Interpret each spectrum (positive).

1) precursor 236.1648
178.1232	100 C11H16NO+ (loss of C3H6O)
121.0652	78 C8H9O+ (loss of C6H13NO)
132.0810	25 C9H10N+ (loss of C5H12O2)
103.0547	23 C8H7+ (loss of C6H15NO2)
91.0545	20 C7H7+ (loss of C7H15NO2)
77.0385	19 C6H5+ (loss of C8H17NO2)
179.1256	15
178.0881	10
93.0700	8 C7H9+ (loss of C7H13NO2)
122.0682	7
C14H22NO2+; most likely C14H21NO2 as [M+H]+. No structure assigned. tR 364 s.

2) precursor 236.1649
178.1230	100 C11H16NO+ (loss of C3H6O)
121.0651	87 C8H9O+ (loss of C6H13NO)
103.0544	13 C8H7+ (loss of C6H15NO2)
179.1263	13
77.0384	12 C6H5+ (loss of C8H17NO2)
132.0813	10 C9H10N+ (loss of C5H12O2)
91.0546	10 C7H7+ (loss of C7H15NO2)
122.0685	10
138.0915	9 C8H12NO+ (loss of C6H10O)
93.0700	8 C7H9+ (loss of C7H13NO2)
C14H22NO2+; most likely C14H21NO2 as [M+H]+. No structure assigned. tR 364 s.

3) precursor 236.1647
178.1227	100 C11H16NO+ (loss of C3H6O)
121.0649	88 C8H9O+ (loss of C6H13NO)
103.0544	13 C8H7+ (loss of C6H15NO2)
179.1260	12
77.0386	12 C6H5+ (loss of C8H17NO2)
91.0543	11 C7H7+ (loss of C7H15NO2)
122.0684	8
138.0917	7 C8H12NO+ (loss of C6H10O)
93.0699	7 C7H9+ (loss of C7H13NO2)
236.1650	6 C14H22NO2+ precursor
C14H22NO2+; most likely C14H21NO2 as [M+H]+. No structure assigned. tR 366 s.

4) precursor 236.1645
178.1230	100 C11H16NO+ (loss of C3H6O)
121.0651	83 C8H9O+ (loss of C6H13NO)
179.1264	13
103.0545	12 C8H7+ (loss of C6H15NO2)
77.0384	12 C6H5+ (loss of C8H17NO2)
138.0918	8 C8H12NO+ (loss of C6H10O)
91.0543	8 C7H7+ (loss of C7H15NO2)
122.0686	7
93.0702	7 C7H9+ (loss of C7H13NO2)
236.1649	6 C14H22NO2+ precursor
C14H22NO2+; most likely C14H21NO2 as [M+H]+. No structure assigned. tR 369 s.

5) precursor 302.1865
302.1866	100 C17H24N3O2+ precursor
204.1133	42 C11H14N3O+ (loss of C6H10O)
95.0606	31 C5H7N2+
193.1336	10 C11H17N2O+ (loss of C6H7NO)
205.1172	8
110.0599	5 C6H8NO+ (loss of C11H16N2O)
68.0495	5 C4H6N+
286.1919	4
188.1178	4 C11H14N3+ (loss of C6H10O2)
C17H24N3O2+; most likely C17H23N3O2 as [M+H]+. No structure assigned. tR 371 s.

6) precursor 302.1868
302.1870	100 C17H24N3O2+ precursor
204.1136	33 C11H14N3O+ (loss of C6H10O)
95.0607	28 C5H7N2+
193.1339	12 C11H17N2O+ (loss of C6H7NO)
68.0494	5 C4H6N+
205.1173	5
188.1180	4 C11H14N3+ (loss of C6H10O2)
110.0603	3 C6H8NO+ (loss of C11H16N2O)
286.1923	2
244.1448	2 C14H18N3O+ (loss of C3H6O)
C17H24N3O2+; most likely C17H23N3O2 as [M+H]+. No structure assigned. tR 372 s.

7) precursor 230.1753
172.1335	100 C9H18NO2+ (loss of C3H6O)
126.1283	32 C8H16N+ (loss of C4H8O3)
86.0963	18 C5H12N+ (loss of C7H12O3)
173.1363	11
132.1026	5 C6H14NO2+ (loss of C6H10O)
69.0697	5 C5H9+ (loss of C7H15NO3)
95.0607	3
141.1024	3
211.1090	3
70.0647	3
C12H24NO3+; most likely C12H23NO3 as [M+H]+. No structure assigned. Class: Carboxylic acids and derivatives. tR 374 s.
Chance of each structure for C12H23NO3 [M+H]+: 4-methyl-2-[(2-methyl-4-oxopentan-2-yl)amino]pentanoic acid, CC(=O)CC(C)(C)NC(CC(C)C)C(=O)O (8%) | CCC(C)C(NC(C)(C)CC(C)=O)C(=O)O (in silico) (5%) | something else (87%)

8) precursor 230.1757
172.1333	100 C9H18NO2+ (loss of C3H6O)
126.1279	24 C8H16N+ (loss of C4H8O3)
86.0964	19 C5H12N+ (loss of C7H12O3)
173.1365	10
95.0605	6
132.1021	5 C6H14NO2+ (loss of C6H10O)
69.0694	4
188.1180	3
127.1312	2
141.1022	2
C12H24NO3+; most likely C12H23NO3 as [M+H]+. No structure assigned. Class: Carboxylic acids and derivatives. tR 377 s.
Chance of each structure for C12H23NO3 [M+H]+: 4-methyl-2-[(2-methyl-4-oxopentan-2-yl)amino]pentanoic acid, CC(=O)CC(C)(C)NC(CC(C)C)C(=O)O (8%) | CCC(C)C(NC(C)(C)CC(C)=O)C(=O)O (in silico) (5%) | something else (87%)

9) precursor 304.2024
188.1187	100 C11H14N3+ (loss of C6H12O2)
286.1918	88 C17H24N3O+ (loss of H2O)
95.0607	65 C5H7N2+
302.1871	43
204.1136	21 C11H14N3O+ (loss of C6H12O)
94.0654	16 C6H8N+
287.1954	16
304.2029	15 C17H26N3O2+ precursor
189.1223	13
206.1286	13 C11H16N3O+ (loss of C6H10O)
C17H26N3O2+; most likely C17H25N3O2 as [M+H]+. No structure assigned. tR 378 s.

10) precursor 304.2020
286.1917	100 C17H24N3O+ (loss of H2O)
188.1184	63 C11H14N3+ (loss of C6H12O2)
95.0605	36 C5H7N2+
287.1948	22
302.1868	16
304.2020	12 C17H26N3O2+ precursor
94.0656	11 C6H8N+
193.1335	11 C11H17N2O+ (loss of C6H9NO)
189.1217	8
68.0495	7 C4H6N+
C17H26N3O2+; most likely C17H25N3O2 as [M+H]+. No structure assigned. tR 378 s.

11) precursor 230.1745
172.1332	100 C9H18NO2+ (loss of C3H6O)
126.1275	23 C8H16N+ (loss of C4H8O3)
86.0964	18 C5H12N+ (loss of C7H12O3)
173.1365	9
141.1020	7
132.1020	6 C6H14NO2+ (loss of C6H10O)
95.0600	4
127.1309	4
69.0702	4
211.1074	4
C12H24NO3+; most likely C12H23NO3 as [M+H]+. No structure assigned. Class: Carboxylic acids and derivatives. tR 379 s.
Chance of each structure for C12H23NO3 [M+H]+: 4-methyl-2-[(2-methyl-4-oxopentan-2-yl)amino]pentanoic acid, CC(=O)CC(C)(C)NC(CC(C)C)C(=O)O (8%) | CCC(C)C(NC(C)(C)CC(C)=O)C(=O)O (in silico) (5%) | something else (87%)

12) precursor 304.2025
286.1921	100 C17H24N3O+ (loss of H2O)
188.1186	32 C11H14N3+ (loss of C6H12O2)
95.0606	22 C5H7N2+
287.1953	18
193.1339	9 C11H17N2O+ (loss of C6H9NO)
304.2031	8 C17H26N3O2+ precursor
94.0653	7 C6H8N+
112.0760	4 C6H10NO+ (loss of C11H16N2O)
189.1218	4
68.0493	3
C17H26N3O2+; most likely C17H25N3O2 as [M+H]+. No structure assigned. tR 380 s.

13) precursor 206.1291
188.1185	100 C11H14N3+ (loss of H2O)
95.0604	40 C5H7N2+ (loss of C6H9NO)
94.0652	14 C6H8N+ (loss of C5H8N2O)
189.1223	13
68.0496	11 C4H6N+ (loss of C7H10N2O)
206.1296	7 C11H16N3O+ precursor
81.0446	5 C4H5N2+ (loss of C7H11NO)
112.0763	4
96.0640	3
C11H16N3O+; most likely C11H15N3O as [M+H]+. No structure assigned. tR 380 s.

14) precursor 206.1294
188.1185	100 C11H14N3+ (loss of H2O)
95.0605	39 C5H7N2+ (loss of C6H9NO)
189.1215	14
94.0655	13 C6H8N+ (loss of C5H8N2O)
68.0494	9 C4H6N+ (loss of C7H10N2O)
206.1287	7 C11H16N3O+ precursor
81.0445	4
108.0805	4
204.1139	3
112.0761	3
C11H16N3O+; most likely C11H15N3O as [M+H]+. No structure assigned. tR 382 s.

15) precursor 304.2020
286.1918	100 C17H24N3O+ (loss of H2O)
188.1184	30 C11H14N3+ (loss of C6H12O2)
95.0604	24 C5H7N2+
287.1949	19
193.1338	10 C11H17N2O+ (loss of C6H9NO)
304.2027	8 C17H26N3O2+ precursor
94.0654	6 C6H8N+
189.1217	4
112.0757	4
68.0494	3
C17H26N3O2+; most likely C17H25N3O2 as [M+H]+. No structure assigned. tR 383 s.

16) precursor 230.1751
172.1333	100 C9H18NO2+ (loss of C3H6O)
126.1281	17 C8H16N+ (loss of C4H8O3)
86.0965	16 C5H12N+ (loss of C7H12O3)
173.1366	11
132.1027	6 C6H14NO2+ (loss of C6H10O)
84.0805	4
70.0650	3
127.1314	2
C12H24NO3+; most likely C12H23NO3 as [M+H]+. No structure assigned. Class: Carboxylic acids and derivatives. tR 383 s.
Chance of each structure for C12H23NO3 [M+H]+: 4-methyl-2-[(2-methyl-4-oxopentan-2-yl)amino]pentanoic acid, CC(=O)CC(C)(C)NC(CC(C)C)C(=O)O (8%) | CCC(C)C(NC(C)(C)CC(C)=O)C(=O)O (in silico) (5%) | something else (87%)

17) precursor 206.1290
188.1185	100 C11H14N3+ (loss of H2O)
95.0606	41 C5H7N2+ (loss of C6H9NO)
189.1217	11
94.0650	11 C6H8N+ (loss of C5H8N2O)
68.0496	10 C4H6N+ (loss of C7H10N2O)
206.1288	6 C11H16N3O+ precursor
81.0452	5 C4H5N2+ (loss of C7H11NO)
112.0755	4 C6H10NO+ (loss of C5H6N2)
204.1139	4
124.0770	4
C11H16N3O+; most likely C11H15N3O as [M+H]+. No structure assigned. tR 384 s.

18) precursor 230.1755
172.1333	100 C9H18NO2+ (loss of C3H6O)
126.1278	18 C8H16N+ (loss of C4H8O3)
86.0963	15 C5H12N+ (loss of C7H12O3)
173.1368	10
132.1021	8 C6H14NO2+ (loss of C6H10O)
C12H24NO3+; most likely C12H23NO3 as [M+H]+. No structure assigned. Class: Carboxylic acids and derivatives. tR 385 s.
Chance of each structure for C12H23NO3 [M+H]+: 4-methyl-2-[(2-methyl-4-oxopentan-2-yl)amino]pentanoic acid, CC(=O)CC(C)(C)NC(CC(C)C)C(=O)O (8%) | CCC(C)C(NC(C)(C)CC(C)=O)C(=O)O (in silico) (5%) | something else (87%)

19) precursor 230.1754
172.1336	100 C9H18NO2+ (loss of C3H6O)
126.1281	21 C8H16N+ (loss of C4H8O3)
86.0963	13 C5H12N+ (loss of C7H12O3)
173.1369	11
132.1021	7 C6H14NO2+ (loss of C6H10O)
70.0653	3
C12H24NO3+; most likely C12H23NO3 as [M+H]+. No structure assigned. tR 386 s.
Chance of each structure for C12H23NO3 [M+H]+: 4-methyl-2-[(2-methyl-4-oxopentan-2-yl)amino]pentanoic acid, CC(=O)CC(C)(C)NC(CC(C)C)C(=O)O (8%) | CCC(C)C(NC(C)(C)CC(C)=O)C(=O)O (in silico) (5%) | something else (87%)

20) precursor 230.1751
172.1336	100 C9H18NO2+ (loss of C3H6O)
126.1280	20 C8H16N+ (loss of C4H8O3)
86.0965	18 C5H12N+ (loss of C7H12O3)
173.1369	11
132.1020	7 C6H14NO2+ (loss of C6H10O)
70.0650	3
84.0810	3
C12H24NO3+; most likely C12H23NO3 as [M+H]+. No structure assigned. Class: Carboxylic acids and derivatives. tR 388 s.
Chance of each structure for C12H23NO3 [M+H]+: 4-methyl-2-[(2-methyl-4-oxopentan-2-yl)amino]pentanoic acid, CC(=O)CC(C)(C)NC(CC(C)C)C(=O)O (8%) | CCC(C)C(NC(C)(C)CC(C)=O)C(=O)O (in silico) (5%) | something else (87%)

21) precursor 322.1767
236.1763	100 C13H22N3O+ (loss of C3H2O3)
262.1554	51 C14H20N3O2+ (loss of C2H4O2)
95.0605	31 C5H7N2+
179.1184	14 C10H15N2O+ (loss of C6H9NO3)
237.1791	14
278.1866	8 C15H24N3O2+ (loss of CO2)
263.1585	8
266.1867	7 C14H24N3O2+ (loss of C2O2)
234.1598	6 C13H20N3O+ (loss of C3H4O3)
68.0495	3
Best ion formula, uncertain: C16H24N3O4+. tR 394 s.

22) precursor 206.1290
188.1186	100 C11H14N3+ (loss of H2O)
95.0602	48 C5H7N2+ (loss of C6H9NO)
94.0652	17 C6H8N+ (loss of C5H8N2O)
68.0493	13 C4H6N+ (loss of C7H10N2O)
189.1214	13
206.1296	8 C11H16N3O+ precursor
91.0538	6 C7H7+ (loss of C4H9N3O)
146.0605	6 C9H8NO+ (loss of C2H8N2)
C11H16N3O+; most likely C11H15N3O as [M+H]+. No structure assigned. tR 396 s.

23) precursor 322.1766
236.1763	100 C13H22N3O+ (loss of C3H2O3)
262.1558	55 C14H20N3O2+ (loss of C2H4O2)
95.0606	33 C5H7N2+
237.1794	17
179.1182	14 C10H15N2O+ (loss of C6H9NO3)
263.1590	9
234.1609	8 C13H20N3O+ (loss of C3H4O3)
278.1866	7 C15H24N3O2+ (loss of CO2)
165.1030	3
304.1669	2
Best ion formula, uncertain: C16H24N3O4+. tR 397 s.

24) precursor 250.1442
192.1023	100 C11H14NO2+ (loss of C3H6O)
146.0966	66 C10H12N+ (loss of C4H8O3)
103.0542	23 C8H7+ (loss of C6H13NO3)
120.0808	22 C8H10N+ (loss of C6H10O3)
91.0543	19 C7H7+ (loss of C7H13NO3)
193.1052	15
79.0541	11 C6H7+ (loss of C8H13NO3)
105.0705	10 C8H9+ (loss of C6H11NO3)
147.1002	10
128.0625	8
Composition C14H20NO3+; not identified further. Class: Carboxylic acids and derivatives. tR 397 s.

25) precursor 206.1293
188.1186	100 C11H14N3+ (loss of H2O)
95.0603	40 C5H7N2+ (loss of C6H9NO)
94.0650	17 C6H8N+ (loss of C5H8N2O)
68.0494	14 C4H6N+ (loss of C7H10N2O)
189.1221	13
206.1294	8 C11H16N3O+ precursor
81.0446	5 C4H5N2+ (loss of C7H11NO)
96.0635	4
91.0549	4 C7H7+ (loss of C4H9N3O)
C11H16N3O+; most likely C11H15N3O as [M+H]+. No structure assigned. tR 398 s.

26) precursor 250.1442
192.1023	100 C11H14NO2+ (loss of C3H6O)
146.0966	67 C10H12N+ (loss of C4H8O3)
120.0809	16 C8H10N+ (loss of C6H10O3)
103.0544	12 C8H7+ (loss of C6H13NO3)
193.1059	11
91.0544	10 C7H7+ (loss of C7H13NO3)
147.1002	8
105.0703	8 C8H9+ (loss of C6H11NO3)
79.0540	6 C6H7+ (loss of C8H13NO3)
118.0654	4 C8H8N+ (loss of C6H12O3)
Composition C14H20NO3+; not identified further. tR 399 s.

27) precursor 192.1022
146.0967	100 C10H12N+ (loss of CH2O2)
120.0812	27 C8H10N+ (loss of C3H4O2)
103.0545	25 C8H7+ (loss of C3H7NO2)
91.0543	20 C7H7+ (loss of C4H7NO2)
77.0387	16 C6H5+ (loss of C5H9NO2)
147.1000	15
79.0540	13 C6H7+ (loss of C5H7NO2)
105.0700	13 C8H9+ (loss of C3H5NO2)
192.1010	8 C11H14NO2+ precursor
128.0628	6
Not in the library, but it fragments like 2-Hydroxy-N-phenylpropanamide (CC(O)C(=O)Nc1ccccc1) offset by +26.0157 = +C2H2. So [M+H]+ of C11H13NO2. Reads as C2H2 more (two carbons and a double bond). Treat the relationship as a lead only. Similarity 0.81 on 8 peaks. Possibly an in-source product of scan 24. tR 399 s.

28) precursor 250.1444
192.1024	100 C11H14NO2+ (loss of C3H6O)
146.0968	60 C10H12N+ (loss of C4H8O3)
120.0810	17 C8H10N+ (loss of C6H10O3)
103.0545	12 C8H7+ (loss of C6H13NO3)
193.1059	12
91.0543	10 C7H7+ (loss of C7H13NO3)
147.1004	7
105.0699	7 C8H9+ (loss of C6H11NO3)
79.0540	6 C6H7+ (loss of C8H13NO3)
129.0697	4 C10H9+ (loss of C4H11NO3)
Composition C14H20NO3+; not identified further. Class: Carboxylic acids and derivatives. tR 402 s.

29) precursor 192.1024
146.0966	100 C10H12N+ (loss of CH2O2)
120.0810	23 C8H10N+ (loss of C3H4O2)
91.0546	21 C7H7+ (loss of C4H7NO2)
103.0541	20 C8H7+ (loss of C3H7NO2)
105.0699	17 C8H9+ (loss of C3H5NO2)
77.0384	14 C6H5+ (loss of C5H9NO2)
147.0998	9
79.0542	9 C6H7+ (loss of C5H7NO2)
117.0576	8
192.1017	8 C11H14NO2+ precursor
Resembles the [M+H]+ spectrum of 2-Hydroxy-N-phenylpropanamide (CC(O)C(=O)Nc1ccccc1, m/z 166.0863); the precursor differs by +C2H2. Formula C11H13NO2, [M+H]+. The formula is firmer than the structure. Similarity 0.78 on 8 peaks. May be an in-source fragment of scan 26. tR 402 s.

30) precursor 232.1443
232.1442	100 C13H18N3O+ precursor
95.0604	28 C5H7N2+ (loss of C8H11NO)
138.0910	8 C8H12NO+ (loss of C5H6N2)
68.0489	7 C4H6N+ (loss of C9H12N2O)
108.0806	7 C7H10N+ (loss of C6H8N2O)
174.1024	7 C10H12N3+ (loss of C3H6O)
150.0909	7 C9H12NO+ (loss of C4H6N2)
107.0729	6 C7H9N+•
188.1077	6 C12H14NO+ (loss of CH4N2)
214.1341	5 C13H16N3+ (loss of H2O)
C13H18N3O+; most likely C13H17N3O as [M+H]+. No structure assigned. tR 407 s.

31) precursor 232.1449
232.1448	100 C13H18N3O+ precursor
95.0606	28 C5H7N2+ (loss of C8H11NO)
68.0494	6 C4H6N+ (loss of C9H12N2O)
138.0916	6 C8H12NO+ (loss of C5H6N2)
174.1031	6 C10H12N3+ (loss of C3H6O)
150.0916	5 C9H12NO+ (loss of C4H6N2)
108.0808	5 C7H10N+ (loss of C6H8N2O)
188.1073	5 C12H14NO+ (loss of CH4N2)
190.1340	3 C11H16N3+ (loss of C2H2O)
96.0808	3 C6H10N+ (loss of C7H8N2O)
C13H18N3O+; most likely C13H17N3O as [M+H]+. No structure assigned. tR 408 s.

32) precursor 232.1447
232.1449	100 C13H18N3O+ precursor
95.0605	25 C5H7N2+ (loss of C8H11NO)
138.0917	6 C8H12NO+ (loss of C5H6N2)
150.0918	6 C9H12NO+ (loss of C4H6N2)
174.1027	6 C10H12N3+ (loss of C3H6O)
68.0495	6 C4H6N+ (loss of C9H12N2O)
108.0808	5 C7H10N+ (loss of C6H8N2O)
188.1074	4 C12H14NO+ (loss of CH4N2)
190.1339	4 C11H16N3+ (loss of C2H2O)
96.0811	3 C6H10N+ (loss of C7H8N2O)
C13H18N3O+; most likely C13H17N3O as [M+H]+. No structure assigned. tR 410 s.

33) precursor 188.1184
188.1185	100 C11H14N3+ precursor
95.0606	48 C5H7N2+ (loss of C6H7N)
94.0652	29 C6H8N+ (loss of C5H6N2)
81.0443	12 C4H5N2+ (loss of C7H9N)
68.0495	10 C4H6N+ (loss of C7H8N2)
96.0631	4
108.0804	3 C7H10N+ (loss of C4H4N2)
77.0382	3 C6H5+ (loss of C5H9N3)
93.0570	3
Composition C11H14N3+; not identified further. tR 410 s.

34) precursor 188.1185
188.1183	100 C11H14N3+ precursor
95.0606	48 C5H7N2+ (loss of C6H7N)
94.0651	26 C6H8N+ (loss of C5H6N2)
81.0445	10 C4H5N2+ (loss of C7H9N)
68.0493	9 C4H6N+ (loss of C7H8N2)
108.0806	4 C7H10N+ (loss of C4H4N2)
96.0635	3
107.0597	2 C6H7N2+ (loss of C5H7N)
93.0575	2
67.0409	2
Composition C11H14N3+; not identified further. tR 411 s.

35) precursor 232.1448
232.1449	100 C13H18N3O+ precursor
95.0605	25 C5H7N2+ (loss of C8H11NO)
138.0917	6 C8H12NO+ (loss of C5H6N2)
150.0915	6 C9H12NO+ (loss of C4H6N2)
68.0493	6 C4H6N+ (loss of C9H12N2O)
174.1030	5 C10H12N3+ (loss of C3H6O)
188.1075	4 C12H14NO+ (loss of CH4N2)
108.0807	4 C7H10N+ (loss of C6H8N2O)
190.1342	3 C11H16N3+ (loss of C2H2O)
214.1344	3 C13H16N3+ (loss of H2O)
C13H18N3O+; most likely C13H17N3O as [M+H]+. No structure assigned. tR 413 s.

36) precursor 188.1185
188.1183	100 C11H14N3+ precursor
95.0605	52 C5H7N2+ (loss of C6H7N)
94.0652	33 C6H8N+ (loss of C5H6N2)
68.0494	13 C4H6N+ (loss of C7H8N2)
81.0444	9 C4H5N2+ (loss of C7H9N)
108.0806	5 C7H10N+ (loss of C4H4N2)
96.0631	4
120.0804	3 C8H10N+ (loss of C3H4N2)
93.0569	2
107.0607	2
Composition C11H14N3+; not identified further. tR 413 s.

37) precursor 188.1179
188.1186	100 C11H14N3+ precursor
95.0605	49 C5H7N2+ (loss of C6H7N)
94.0651	27 C6H8N+ (loss of C5H6N2)
68.0493	11 C4H6N+ (loss of C7H8N2)
81.0447	8 C4H5N2+ (loss of C7H9N)
108.0806	5 C7H10N+ (loss of C4H4N2)
96.0643	3
Composition C11H14N3+; not identified further. tR 415 s.

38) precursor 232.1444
232.1450	100 C13H18N3O+ precursor
95.0607	35 C5H7N2+ (loss of C8H11NO)
188.1077	17 C12H14NO+ (loss of CH4N2)
214.1344	10 C13H16N3+ (loss of H2O)
138.0918	10 C8H12NO+ (loss of C5H6N2)
174.1030	8 C10H12N3+ (loss of C3H6O)
108.0809	8 C7H10N+ (loss of C6H8N2O)
150.0915	7 C9H12NO+ (loss of C4H6N2)
68.0496	7 C4H6N+ (loss of C9H12N2O)
230.1295	5
C13H18N3O+; most likely C13H17N3O as [M+H]+. No structure assigned. tR 420 s.

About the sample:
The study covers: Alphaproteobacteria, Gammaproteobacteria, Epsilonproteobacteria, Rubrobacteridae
Mass spectrometer: maXis
Study design: Sixty difficult-to-grow marine and terrestrial bacterial strains from four phyla were cultivated and their intracellular metabolomes profiled by LC-MS/MS. The aim was to compare metabolic potential across strains and phyla and pre-select promising producers of novel natural products. The design has one extract per strain and no treatment groups.
Sample metadata: material: bacterial cells; extract: acetone extract of biomass; method: C18 reversed phase, positive ESI, maXis QToF
Study: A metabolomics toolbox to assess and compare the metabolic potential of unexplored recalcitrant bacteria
